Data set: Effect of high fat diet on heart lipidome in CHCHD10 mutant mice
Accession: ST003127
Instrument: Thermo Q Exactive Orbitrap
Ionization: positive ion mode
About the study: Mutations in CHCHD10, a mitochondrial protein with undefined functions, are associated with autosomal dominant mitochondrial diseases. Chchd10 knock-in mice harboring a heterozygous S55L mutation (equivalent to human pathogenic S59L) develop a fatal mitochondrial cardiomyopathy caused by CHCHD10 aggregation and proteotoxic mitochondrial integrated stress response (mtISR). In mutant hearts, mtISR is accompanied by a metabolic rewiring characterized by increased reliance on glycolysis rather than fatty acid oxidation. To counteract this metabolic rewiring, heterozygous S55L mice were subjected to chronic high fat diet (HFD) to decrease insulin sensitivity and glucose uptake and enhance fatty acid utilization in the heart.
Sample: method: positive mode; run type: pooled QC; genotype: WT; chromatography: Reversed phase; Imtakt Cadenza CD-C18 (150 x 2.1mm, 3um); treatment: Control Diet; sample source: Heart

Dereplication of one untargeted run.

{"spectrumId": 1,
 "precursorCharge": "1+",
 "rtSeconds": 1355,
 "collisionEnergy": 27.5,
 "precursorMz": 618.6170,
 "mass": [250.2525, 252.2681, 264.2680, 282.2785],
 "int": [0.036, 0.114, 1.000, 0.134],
 "label": ["", "C17H34N+", "C18H34N+", "C18H36NO+"]}
Result: ceramide; Cer 18:1;O2/23:0; C41H81NO3; [M+H-H2O]+. Double-bond positions are not determined.

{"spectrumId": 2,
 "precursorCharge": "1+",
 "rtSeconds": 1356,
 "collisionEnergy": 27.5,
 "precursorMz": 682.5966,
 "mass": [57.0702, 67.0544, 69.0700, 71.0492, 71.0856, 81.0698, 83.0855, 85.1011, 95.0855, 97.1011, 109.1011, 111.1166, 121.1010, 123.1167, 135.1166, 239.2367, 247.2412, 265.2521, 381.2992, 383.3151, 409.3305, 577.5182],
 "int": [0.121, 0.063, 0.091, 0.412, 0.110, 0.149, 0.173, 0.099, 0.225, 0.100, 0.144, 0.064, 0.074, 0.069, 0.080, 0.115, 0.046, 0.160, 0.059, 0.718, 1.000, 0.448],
 "label": ["C4H9+", "C5H7+", "C5H9+", "C4H7O+", "C5H11+", "C6H9+", "C6H11+", "C6H13+", "C7H11+", "C7H13+", "C8H13+", "C8H15+", "C9H13+", "C9H15+", "C10H15+", "C16H31O+", "C18H31+", "C18H33O+", "C23H41O4+", "C23H43O4+", "C25H45O4+", "C37H69O4+"]}
Result: Likely formula C41H76O6 ([M+NH4]+, ion C41H80NO6+). (p = 0.99)

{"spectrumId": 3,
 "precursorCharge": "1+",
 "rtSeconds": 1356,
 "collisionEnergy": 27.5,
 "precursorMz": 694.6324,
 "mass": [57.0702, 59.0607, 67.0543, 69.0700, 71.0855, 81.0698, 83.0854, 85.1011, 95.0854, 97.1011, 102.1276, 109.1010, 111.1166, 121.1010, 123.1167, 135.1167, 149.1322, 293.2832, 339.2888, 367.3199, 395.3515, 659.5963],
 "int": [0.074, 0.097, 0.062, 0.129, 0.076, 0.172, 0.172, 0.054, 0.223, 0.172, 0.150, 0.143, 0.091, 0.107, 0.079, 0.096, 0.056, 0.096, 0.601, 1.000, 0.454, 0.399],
 "label": ["C4H9+", "", "C5H7+", "C5H9+", "C5H11+", "C6H9+", "C6H11+", "C6H13+", "C7H11+", "C7H13+", "", "C8H13+", "C8H15+", "C9H13+", "C9H15+", "C10H15+", "C11H17+", "C20H37O+", "C21H39O3+", "C23H43O3+", "C25H47O3+", "C43H79O4+ (H2O + NH3 lost)"]}
Result: The ion is C43H84NO5+. (p = 1.00)

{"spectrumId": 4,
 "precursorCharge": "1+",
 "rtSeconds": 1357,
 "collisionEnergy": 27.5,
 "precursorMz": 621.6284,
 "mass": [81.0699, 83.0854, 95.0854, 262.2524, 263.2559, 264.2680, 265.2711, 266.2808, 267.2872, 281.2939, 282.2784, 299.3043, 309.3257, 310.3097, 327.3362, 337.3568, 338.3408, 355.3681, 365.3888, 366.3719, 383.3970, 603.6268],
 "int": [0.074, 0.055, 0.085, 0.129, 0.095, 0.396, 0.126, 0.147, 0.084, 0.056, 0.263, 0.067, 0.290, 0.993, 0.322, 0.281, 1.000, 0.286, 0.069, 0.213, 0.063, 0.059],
 "label": ["C6H9+", "C6H11+", "C7H11+", "C18H32N+", "", "C18H34N+", "", "", "", "C18H37N2+", "C18H36NO+", "C18H39N2O+", "C20H41N2+", "C20H40NO+", "C20H43N2O+", "C22H45N2+", "C22H44NO+", "C22H47N2O+", "C24H49N2+", "C24H48NO+", "", ""]}
Result: Likely formula C40H80N2O2 ([M+H]+, ion C40H81N2O2+). (p = 0.95).
Ranked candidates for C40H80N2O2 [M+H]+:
- CCCCCCCCCCCCCCCCCCCC(=O)NCCNC(=O)CCCCCCCCCCCCCCCCC (in silico) 0.21
- something else 0.79

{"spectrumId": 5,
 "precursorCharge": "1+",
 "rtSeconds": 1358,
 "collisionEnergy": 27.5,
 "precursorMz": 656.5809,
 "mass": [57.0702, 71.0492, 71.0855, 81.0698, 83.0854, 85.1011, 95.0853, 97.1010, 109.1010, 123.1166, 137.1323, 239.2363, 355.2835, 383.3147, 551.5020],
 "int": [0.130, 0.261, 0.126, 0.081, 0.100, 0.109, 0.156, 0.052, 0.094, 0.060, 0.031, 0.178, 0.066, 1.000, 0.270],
 "label": ["C4H9+", "C4H7O+", "C5H11+", "C6H9+", "C6H11+", "C6H13+", "C7H11+", "C7H13+", "C8H13+", "C9H15+", "", "C16H31O+", "C21H39O4+", "C23H43O4+", "C35H67O4+"]}
Result: Likely formula C39H74O6 ([M+NH4]+, ion C39H78NO6+). (p = 1.00)

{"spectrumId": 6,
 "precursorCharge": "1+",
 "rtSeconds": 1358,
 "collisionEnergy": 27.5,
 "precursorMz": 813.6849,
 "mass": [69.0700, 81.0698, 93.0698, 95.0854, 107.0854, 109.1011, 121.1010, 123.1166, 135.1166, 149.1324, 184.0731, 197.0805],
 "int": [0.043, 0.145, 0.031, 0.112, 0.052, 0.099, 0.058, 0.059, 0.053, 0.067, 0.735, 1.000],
 "label": ["C5H9+", "C6H9+", "", "C7H11+", "C8H11+", "C8H13+", "C9H13+", "C9H15+", "C10H15+", "C11H17+", "", ""]}
Result: SM 42:2;O2, C47H93N2O6P, [M+H]+; sphingomyelin by its class-specific fragments. Sum composition; the individual chains are not resolved.

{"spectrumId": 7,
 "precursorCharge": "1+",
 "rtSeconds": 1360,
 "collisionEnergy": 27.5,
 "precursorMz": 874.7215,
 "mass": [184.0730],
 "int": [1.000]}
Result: Lipid PC 42:0 (C50H100NO8P, [M+H]+); chains and positions are not fixed. (p = 1.00)

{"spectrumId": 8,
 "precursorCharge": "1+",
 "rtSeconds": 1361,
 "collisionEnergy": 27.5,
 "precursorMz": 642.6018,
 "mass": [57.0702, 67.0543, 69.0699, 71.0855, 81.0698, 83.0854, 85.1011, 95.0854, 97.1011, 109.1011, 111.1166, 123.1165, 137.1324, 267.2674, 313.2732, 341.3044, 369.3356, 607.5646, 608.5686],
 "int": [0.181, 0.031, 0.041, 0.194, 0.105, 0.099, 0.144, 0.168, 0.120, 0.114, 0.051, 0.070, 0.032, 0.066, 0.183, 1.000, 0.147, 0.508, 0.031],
 "label": ["C4H9+", "", "C5H9+", "C5H11+", "C6H9+", "C6H11+", "C6H13+", "C7H11+", "C7H13+", "C8H13+", "C8H15+", "C9H15+", "", "C18H35O+", "C19H37O3+", "C21H41O3+", "C23H45O3+", "C39H75O4+ (H2O + NH3 lost)", ""]}
Result: DG 18:0_18:0, C39H76O5, [M+NH4]+; diacylglycerol by its class-specific fragments.

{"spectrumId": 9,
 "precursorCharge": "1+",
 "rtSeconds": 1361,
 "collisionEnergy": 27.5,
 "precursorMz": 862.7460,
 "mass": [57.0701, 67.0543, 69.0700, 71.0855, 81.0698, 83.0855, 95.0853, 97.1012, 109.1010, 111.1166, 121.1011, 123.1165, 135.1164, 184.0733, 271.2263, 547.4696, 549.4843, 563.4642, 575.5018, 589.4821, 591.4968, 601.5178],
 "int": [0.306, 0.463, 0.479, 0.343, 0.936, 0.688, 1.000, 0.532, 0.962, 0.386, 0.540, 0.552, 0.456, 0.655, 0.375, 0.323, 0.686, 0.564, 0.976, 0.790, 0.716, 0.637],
 "label": ["C4H9+", "C5H7+", "C5H9+", "C5H11+", "C6H9+", "C6H11+", "C7H11+", "C7H13+", "C8H13+", "C8H15+", "C9H13+", "C9H15+", "C10H15+", "", "C16H31O3+", "C35H63O4+", "", "C35H63O5+", "C37H67O4+", "C37H65O5+", "C37H67O5+", "C39H69O4+"]}
Result: Ion C53H100NO7+; neutral C53H96O7, RDBE 6; structure open.

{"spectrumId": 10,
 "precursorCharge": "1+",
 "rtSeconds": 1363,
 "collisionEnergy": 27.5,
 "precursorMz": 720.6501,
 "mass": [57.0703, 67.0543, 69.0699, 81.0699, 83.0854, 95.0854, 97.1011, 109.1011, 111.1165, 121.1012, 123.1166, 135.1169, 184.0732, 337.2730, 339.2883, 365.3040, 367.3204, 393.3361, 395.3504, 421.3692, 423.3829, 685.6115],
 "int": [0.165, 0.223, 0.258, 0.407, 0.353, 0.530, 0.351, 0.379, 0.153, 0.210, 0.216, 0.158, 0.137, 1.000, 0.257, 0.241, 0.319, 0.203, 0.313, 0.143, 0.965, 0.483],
 "label": ["C4H9+", "C5H7+", "C5H9+", "C6H9+", "C6H11+", "C7H11+", "C7H13+", "C8H13+", "C8H15+", "C9H13+", "C9H15+", "C10H15+", "", "C21H37O3+", "C21H39O3+", "C23H41O3+", "C23H43O3+", "C25H45O3+", "C25H47O3+", "", "C27H51O3+", "C45H81O4+ (H2O + NH3 lost)"]}
Result: The ion is C45H86NO5+. Likely class: Glycerolipids. (p = 1.00)

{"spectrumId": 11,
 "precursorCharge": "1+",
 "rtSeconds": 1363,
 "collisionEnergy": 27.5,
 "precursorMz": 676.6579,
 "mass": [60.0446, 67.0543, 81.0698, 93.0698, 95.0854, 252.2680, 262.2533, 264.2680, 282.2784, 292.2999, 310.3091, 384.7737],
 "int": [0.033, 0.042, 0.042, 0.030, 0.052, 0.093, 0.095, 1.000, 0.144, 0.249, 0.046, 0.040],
 "label": ["", "C5H7+", "C6H9+", "", "C7H11+", "C17H34N+", "C18H32N+", "C18H34N+", "C18H36NO+", "C20H38N+", "C20H40NO+", ""]}
Result: Lipid: Cer 18:1;O2/26:1 (C44H85NO3, [M+H]+).

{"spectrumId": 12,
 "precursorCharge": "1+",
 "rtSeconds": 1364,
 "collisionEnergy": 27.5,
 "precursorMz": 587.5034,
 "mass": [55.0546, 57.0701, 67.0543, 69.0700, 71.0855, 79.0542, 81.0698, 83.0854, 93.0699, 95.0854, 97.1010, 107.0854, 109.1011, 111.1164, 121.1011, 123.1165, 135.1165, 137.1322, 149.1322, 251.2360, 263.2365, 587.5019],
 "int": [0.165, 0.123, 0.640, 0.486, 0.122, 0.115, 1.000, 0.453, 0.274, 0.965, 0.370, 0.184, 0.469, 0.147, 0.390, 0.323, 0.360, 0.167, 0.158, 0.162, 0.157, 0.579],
 "label": ["C4H7+", "C4H9+", "C5H7+", "C5H9+", "C5H11+", "C6H7+", "C6H9+", "C6H11+", "C7H9+", "C7H11+", "C7H13+", "C8H11+", "C8H13+", "C8H15+", "C9H13+", "C9H15+", "C10H15+", "C10H17+", "C11H17+", "C17H31O+", "C18H31O+", "precursor"]}
Result: Best ion formula, uncertain: C38H67O4+.

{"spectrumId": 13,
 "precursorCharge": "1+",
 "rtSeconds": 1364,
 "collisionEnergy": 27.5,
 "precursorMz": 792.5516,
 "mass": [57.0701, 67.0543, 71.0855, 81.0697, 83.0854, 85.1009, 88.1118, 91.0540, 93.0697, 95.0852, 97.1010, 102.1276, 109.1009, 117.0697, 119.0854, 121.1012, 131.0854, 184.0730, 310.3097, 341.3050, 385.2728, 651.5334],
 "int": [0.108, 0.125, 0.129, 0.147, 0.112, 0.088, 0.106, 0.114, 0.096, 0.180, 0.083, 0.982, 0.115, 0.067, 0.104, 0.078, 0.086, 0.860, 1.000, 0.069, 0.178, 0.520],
 "label": ["C4H9+", "C5H7+", "C5H11+", "C6H9+", "C6H11+", "C6H13+", "C5H14N+", "C7H7+", "C7H9+", "C7H11+", "C7H13+", "C6H16N+", "C8H13+", "C9H9+", "C9H11+", "C9H13+", "C10H11+", "", "C20H40NO+", "C21H41O3+", "C25H37O3+", "C43H71O4+"]}
Result: The ion is C45H79NO8P+. (p = 0.99)

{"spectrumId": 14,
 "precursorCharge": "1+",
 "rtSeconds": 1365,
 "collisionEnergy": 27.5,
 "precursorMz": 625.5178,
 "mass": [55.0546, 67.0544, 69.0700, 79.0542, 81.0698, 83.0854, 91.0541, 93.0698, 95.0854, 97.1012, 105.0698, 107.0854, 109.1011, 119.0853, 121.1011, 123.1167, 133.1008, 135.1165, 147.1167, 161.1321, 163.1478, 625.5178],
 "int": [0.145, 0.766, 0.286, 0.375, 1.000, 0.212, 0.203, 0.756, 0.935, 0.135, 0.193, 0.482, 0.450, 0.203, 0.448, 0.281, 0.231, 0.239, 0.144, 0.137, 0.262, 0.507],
 "label": ["C4H7+", "C5H7+", "C5H9+", "C6H7+", "C6H9+", "C6H11+", "C7H7+", "C7H9+", "C7H11+", "C7H13+", "C8H9+", "C8H11+", "C8H13+", "C9H11+", "C9H13+", "C9H15+", "C10H13+", "C10H15+", "C11H15+", "C12H17+", "C12H19+", "precursor"]}
Result: The ion is C41H69O4+. (p = 0.94)

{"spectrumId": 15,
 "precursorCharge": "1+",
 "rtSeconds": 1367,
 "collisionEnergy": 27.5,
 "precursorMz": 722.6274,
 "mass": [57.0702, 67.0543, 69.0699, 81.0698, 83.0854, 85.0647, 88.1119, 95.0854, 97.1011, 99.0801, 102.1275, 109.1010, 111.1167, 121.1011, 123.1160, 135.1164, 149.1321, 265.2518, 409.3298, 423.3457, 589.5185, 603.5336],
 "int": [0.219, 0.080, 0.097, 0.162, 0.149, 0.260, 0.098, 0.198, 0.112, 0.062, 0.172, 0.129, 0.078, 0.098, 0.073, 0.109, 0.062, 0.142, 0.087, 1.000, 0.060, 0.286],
 "label": ["C4H9+", "C5H7+", "C5H9+", "C6H9+", "C6H11+", "C5H9O+", "", "C7H11+", "C7H13+", "C6H11O+", "", "C8H13+", "C8H15+", "C9H13+", "C9H15+", "C10H15+", "C11H17+", "C18H33O+", "C25H45O4+", "C26H47O4+", "C38H69O4+", "C39H71O4+"]}
Result: The ion is C44H84NO6+. Likely class: Glycerolipids. (p = 0.97)

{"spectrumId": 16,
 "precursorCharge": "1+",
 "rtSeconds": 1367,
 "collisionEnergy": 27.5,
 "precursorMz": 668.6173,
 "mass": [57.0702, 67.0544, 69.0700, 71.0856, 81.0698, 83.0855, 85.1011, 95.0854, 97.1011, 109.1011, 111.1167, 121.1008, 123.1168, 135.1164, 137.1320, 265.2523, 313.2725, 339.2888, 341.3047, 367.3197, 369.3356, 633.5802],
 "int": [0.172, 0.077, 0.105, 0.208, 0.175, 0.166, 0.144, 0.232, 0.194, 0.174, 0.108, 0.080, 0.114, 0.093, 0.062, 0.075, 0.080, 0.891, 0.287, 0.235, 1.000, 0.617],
 "label": ["C4H9+", "C5H7+", "C5H9+", "C5H11+", "C6H9+", "C6H11+", "C6H13+", "C7H11+", "C7H13+", "C8H13+", "C8H15+", "C9H13+", "C9H15+", "C10H15+", "C10H17+", "C18H33O+", "C19H37O3+", "C21H39O3+", "C21H41O3+", "C23H43O3+", "C23H45O3+", "C41H77O4+ (H2O + NH3 lost)"]}
Result: DG 18:1_20:0, C41H78O5, [M+NH4]+; diacylglycerol by its class-specific fragments. Double-bond positions are not determined.

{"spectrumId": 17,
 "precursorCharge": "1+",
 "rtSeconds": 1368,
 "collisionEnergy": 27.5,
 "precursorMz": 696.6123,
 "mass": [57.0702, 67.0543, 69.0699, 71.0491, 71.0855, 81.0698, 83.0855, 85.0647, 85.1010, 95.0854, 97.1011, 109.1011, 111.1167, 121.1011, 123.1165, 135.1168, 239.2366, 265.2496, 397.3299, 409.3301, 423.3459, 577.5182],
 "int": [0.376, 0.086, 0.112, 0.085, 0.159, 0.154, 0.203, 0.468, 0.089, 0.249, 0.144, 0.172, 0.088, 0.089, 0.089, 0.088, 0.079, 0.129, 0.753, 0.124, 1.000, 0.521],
 "label": ["C4H9+", "C5H7+", "C5H9+", "C4H7O+", "C5H11+", "C6H9+", "C6H11+", "C5H9O+", "C6H13+", "C7H11+", "C7H13+", "C8H13+", "C8H15+", "C9H13+", "C9H15+", "C10H15+", "C16H31O+", "", "C24H45O4+", "C25H45O4+", "C26H47O4+", "C37H69O4+"]}
Result: The ion is C42H82NO6+. (p = 0.97)

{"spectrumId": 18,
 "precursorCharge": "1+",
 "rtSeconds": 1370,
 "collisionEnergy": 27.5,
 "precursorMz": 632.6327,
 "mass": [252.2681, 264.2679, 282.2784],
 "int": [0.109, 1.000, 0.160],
 "label": ["C17H34N+", "C18H34N+", "C18H36NO+"]}
Result: Lipid: Cer 18:1;O2/24:0 (C42H83NO3, [M+H-H2O]+).

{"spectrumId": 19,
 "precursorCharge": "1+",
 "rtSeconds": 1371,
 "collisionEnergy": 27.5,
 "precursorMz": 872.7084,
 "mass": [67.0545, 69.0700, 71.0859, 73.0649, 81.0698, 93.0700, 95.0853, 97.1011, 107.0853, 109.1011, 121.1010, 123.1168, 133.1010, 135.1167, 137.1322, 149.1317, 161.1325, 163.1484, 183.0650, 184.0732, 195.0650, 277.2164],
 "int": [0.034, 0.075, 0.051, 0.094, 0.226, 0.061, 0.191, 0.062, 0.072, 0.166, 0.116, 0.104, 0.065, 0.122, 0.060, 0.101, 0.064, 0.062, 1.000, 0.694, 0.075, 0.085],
 "label": ["", "C5H9+", "C5H11+", "C4H9O+", "C6H9+", "C7H9+", "C7H11+", "C7H13+", "C8H11+", "C8H13+", "C9H13+", "C9H15+", "C10H13+", "C10H15+", "C10H17+", "C11H17+", "C12H17+", "C12H19+", "C9H11O4+", "", "C10H11O4+", "C18H29O2+"]}
Result: PC 42:1, C50H98NO8P, [M+H]+; phosphatidylcholine by its class-specific fragments. Only the total of carbons and double bonds is known.

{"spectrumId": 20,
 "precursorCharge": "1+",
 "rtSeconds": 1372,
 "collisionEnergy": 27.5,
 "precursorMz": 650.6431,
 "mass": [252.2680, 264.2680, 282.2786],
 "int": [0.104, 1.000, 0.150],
 "label": ["C17H34N+", "C18H34N+", "C18H36NO+"]}
Result: ceramide; Cer 18:1;O2/24:0; C42H83NO3; [M+H]+. Double-bond positions are not determined.

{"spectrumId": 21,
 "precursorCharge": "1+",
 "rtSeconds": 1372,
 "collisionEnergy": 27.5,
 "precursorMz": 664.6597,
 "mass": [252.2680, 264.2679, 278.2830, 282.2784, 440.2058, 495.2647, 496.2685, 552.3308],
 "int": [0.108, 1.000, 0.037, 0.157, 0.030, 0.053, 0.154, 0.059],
 "label": ["C17H34N+", "C18H34N+", "", "C18H36NO+", "", "", "", ""]}
Result: [M+H]+ of Cer 18:1;O2/25:0, C43H85NO3 (rule-based lipid annotation). Double-bond positions are not determined.

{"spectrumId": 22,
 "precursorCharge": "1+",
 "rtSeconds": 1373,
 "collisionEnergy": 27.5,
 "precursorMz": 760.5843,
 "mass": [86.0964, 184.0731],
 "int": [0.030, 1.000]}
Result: phosphatidylcholine; PC 34:1; C42H82NO8P; [M+H]+.

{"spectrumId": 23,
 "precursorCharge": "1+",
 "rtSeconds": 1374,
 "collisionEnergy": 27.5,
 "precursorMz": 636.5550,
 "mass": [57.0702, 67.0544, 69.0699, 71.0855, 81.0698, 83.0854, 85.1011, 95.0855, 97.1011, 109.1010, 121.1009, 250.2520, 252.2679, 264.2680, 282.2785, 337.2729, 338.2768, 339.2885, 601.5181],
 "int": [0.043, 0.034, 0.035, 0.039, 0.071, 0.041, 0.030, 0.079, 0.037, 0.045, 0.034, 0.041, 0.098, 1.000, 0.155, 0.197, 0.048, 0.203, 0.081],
 "label": ["C4H9+", "", "", "", "C6H9+", "C6H11+", "", "C7H11+", "", "C8H13+", "", "C17H32N+", "C17H34N+", "C18H34N+", "C18H36NO+", "C21H37O3+", "", "C21H39O3+", "C39H69O4+ (H2O + NH3 lost)"]}
Result: The ion is C39H74NO5+. (p = 0.99)

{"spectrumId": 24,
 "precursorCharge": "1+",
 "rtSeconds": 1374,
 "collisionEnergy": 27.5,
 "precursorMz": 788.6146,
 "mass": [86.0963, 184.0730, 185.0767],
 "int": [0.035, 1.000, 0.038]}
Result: [M+H]+ of PC 36:1, C44H86NO8P (rule-based lipid annotation).

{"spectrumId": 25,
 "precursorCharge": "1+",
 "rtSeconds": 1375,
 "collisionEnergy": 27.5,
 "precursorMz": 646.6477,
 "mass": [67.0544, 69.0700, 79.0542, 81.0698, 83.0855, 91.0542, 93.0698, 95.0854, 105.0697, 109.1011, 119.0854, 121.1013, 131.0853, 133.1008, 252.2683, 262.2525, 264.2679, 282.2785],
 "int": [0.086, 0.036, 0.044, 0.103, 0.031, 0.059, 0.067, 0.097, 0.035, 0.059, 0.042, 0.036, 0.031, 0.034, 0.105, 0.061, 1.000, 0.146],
 "label": ["C5H7+", "", "C6H7+", "C6H9+", "", "C7H7+", "C7H9+", "C7H11+", "", "C8H13+", "C9H11+", "", "", "", "C17H34N+", "C18H32N+", "C18H34N+", "C18H36NO+"]}
Result: Level 3: Cer 18:1;O2/25:0 | C43H85NO3 | [M+H-H2O]+.
